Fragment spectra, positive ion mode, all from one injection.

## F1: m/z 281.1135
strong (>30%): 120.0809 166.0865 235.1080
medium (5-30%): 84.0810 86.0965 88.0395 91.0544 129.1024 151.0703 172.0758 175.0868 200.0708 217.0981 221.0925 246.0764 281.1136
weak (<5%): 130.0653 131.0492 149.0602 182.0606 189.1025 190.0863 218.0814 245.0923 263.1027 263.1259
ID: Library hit: Asp-Phe; C13H16N2O5; [M+H]+; C(N)(CC(=O)O)C(O)=NC(Cc1ccccc1)C(=O)O. Belongs to Carboxylic acids and derivatives. Retention time: 85 s.
Assigned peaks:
281.1136 = precursor
263.1027 = C13H15N2O4+ loss of H2O
246.0764 = C13H12NO4+ loss of H2O + NH3
245.0923 = C13H13N2O3+ loss of 2 H2O
235.1080 = C12H15N2O3+ loss of CH2O2
221.0925 = C11H13N2O3+ (*C(N)C(O)=NC(Cc1ccccc1)C(=O)O)
218.0814 = C12H12NO3+ loss of CH5NO2
217.0981 = C12H13N2O2+ loss of CH2O2 + H2O
200.0708 = C12H10NO2+ loss of CH7NO3
190.0863 = C11H12NO2+ loss of C2H5NO3
189.1025 = C11H13N2O+ loss of C2H4O4
182.0606 = C12H8NO+ loss of CH9NO4
175.0868 = C10H11N2O+
172.0758 = C11H10NO+
166.0865 = C9H12NO2+
149.0602 = C9H9O2+ (*C(Cc1ccccc1)C(=O)O)
131.0492 = C9H7O+
130.0653 = C9H8N+
120.0809 = C8H10N+ phenylalanine immonium
91.0544 = C7H7+ benzyl/tropylium
88.0395 = C3H6NO2+

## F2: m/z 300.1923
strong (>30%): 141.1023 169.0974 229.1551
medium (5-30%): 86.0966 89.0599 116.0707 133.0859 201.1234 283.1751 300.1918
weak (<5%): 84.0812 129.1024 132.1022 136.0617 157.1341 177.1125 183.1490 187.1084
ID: Likely formula C14H25N3O4 ([M+H]+, ion C14H26N3O4+). Retention time: 87 s.
Structure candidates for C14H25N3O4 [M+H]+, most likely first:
Ala-Pro-Ile, CCC(C)C(NC(=O)C1CCCN1C(=O)C(C)N)C(=O)O 16%
Ala-Pro-Leu, CC(C)CC(NC(=O)C1CCCN1C(=O)C(C)N)C(=O)O 4%
other 80%
Assigned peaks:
300.1918 = precursor
229.1551 = C11H21N2O3+ loss of C3H5NO
201.1234 = C9H17N2O3+ loss of C5H9NO
187.1084 = C8H15N2O3+
169.0974 = C8H13N2O2+
141.1023 = C7H13N2O+
132.1022 = C6H14NO2+
116.0707 = C5H10NO2+
86.0966 = C5H12N+

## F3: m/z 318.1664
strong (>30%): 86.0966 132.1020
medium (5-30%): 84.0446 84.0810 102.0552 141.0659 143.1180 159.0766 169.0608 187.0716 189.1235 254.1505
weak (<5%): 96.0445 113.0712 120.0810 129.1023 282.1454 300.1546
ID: Likely formula C13H23N3O6 ([M+H]+, ion C13H24N3O6+). Likely class: Carboxylic acids and derivatives. Retention time: 86 s.
Structure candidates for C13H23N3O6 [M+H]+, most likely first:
Glu-Gly-Leu, CC(C)CC(NC(=O)CNC(=O)C(N)CCC(=O)O)C(=O)O 16%
Glu-Gly-Ile, CCC(C)C(NC(=O)CNC(=O)C(N)CCC(=O)O)C(=O)O 8%
other 76%
Assigned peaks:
300.1546 = C13H22N3O5+ loss of H2O
254.1505 = C12H20N3O3+ loss of CH2O2 + H2O
189.1235 = C8H17N2O3+
187.0716 = C7H11N2O4+
169.0608 = C7H9N2O3+
159.0766 = C6H11N2O3+
143.1180 = C7H15N2O+
141.0659 = C6H9N2O2+
132.1020 = C6H14NO2+
102.0552 = C4H8NO2+
86.0966 = C5H12N+
84.0810 = C5H10N+
84.0446 = C4H6NO+

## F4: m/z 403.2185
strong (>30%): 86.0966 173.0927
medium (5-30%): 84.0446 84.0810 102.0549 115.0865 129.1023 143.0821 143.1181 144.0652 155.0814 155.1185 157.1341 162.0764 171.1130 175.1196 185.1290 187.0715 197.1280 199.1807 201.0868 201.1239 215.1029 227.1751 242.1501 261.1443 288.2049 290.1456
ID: Composition C17H31N4O7+; not identified further. Another ion of the same compound would help confirm this. Retention time: 87 s.
Assigned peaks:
261.1443 = C11H21N2O5+
242.1501 = C11H20N3O3+
227.1751 = C12H23N2O2+
215.1029 = C9H15N2O4+
201.1239 = C9H17N2O3+
201.0868 = C8H13N2O4+
199.1807 = C11H23N2O+
197.1280 = C10H17N2O2+
187.0715 = C7H11N2O4+
185.1290 = C9H17N2O2+
175.1196 = C6H15N4O2+
173.0927 = C7H13N2O3+
171.1130 = C8H15N2O2+
162.0764 = C6H12NO4+
157.1341 = C8H17N2O+
155.1185 = C8H15N2O+
155.0814 = C7H11N2O2+
144.0652 = C6H10NO3+
143.1181 = C7H15N2O+
143.0821 = C6H11N2O2+
129.1023 = C6H13N2O+
115.0865 = C5H11N2O+
102.0549 = C4H8NO2+
86.0966 = C5H12N+
84.0810 = C5H10N+
84.0446 = C4H6NO+

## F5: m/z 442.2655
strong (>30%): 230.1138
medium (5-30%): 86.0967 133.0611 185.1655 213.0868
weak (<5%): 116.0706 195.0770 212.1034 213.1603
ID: Likely formula C20H35N5O6 ([M+H]+, ion C20H36N5O6+). Retention time: 86 s.
Structure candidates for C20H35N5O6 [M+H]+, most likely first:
CCC(C)C(N)C(=O)NC(C(=O)N1CCCC1C(=O)NC(CC(N)=O)C(=O)O)C(C)C (in silico) 10%
CC(C)CC(N)C(=O)NC(C(=O)N1CCCC1C(=O)NC(CC(N)=O)C(=O)O)C(C)C (in silico) 7%
other 83%
Assigned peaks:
230.1138 = C9H16N3O4+
213.1603 = C11H21N2O2+
213.0868 = C9H13N2O4+
185.1655 = C10H21N2O+
133.0611 = C4H9N2O3+
86.0967 = C5H12N+

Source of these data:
Organism or sample type: Bacillus subtilis
Mass spectrometer: Q Exactive
Preparation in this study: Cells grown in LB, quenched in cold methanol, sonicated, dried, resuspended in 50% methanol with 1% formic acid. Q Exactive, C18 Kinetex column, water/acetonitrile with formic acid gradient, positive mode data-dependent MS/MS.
Dataset: Bacillus-Fungus interaction IV
Keywords: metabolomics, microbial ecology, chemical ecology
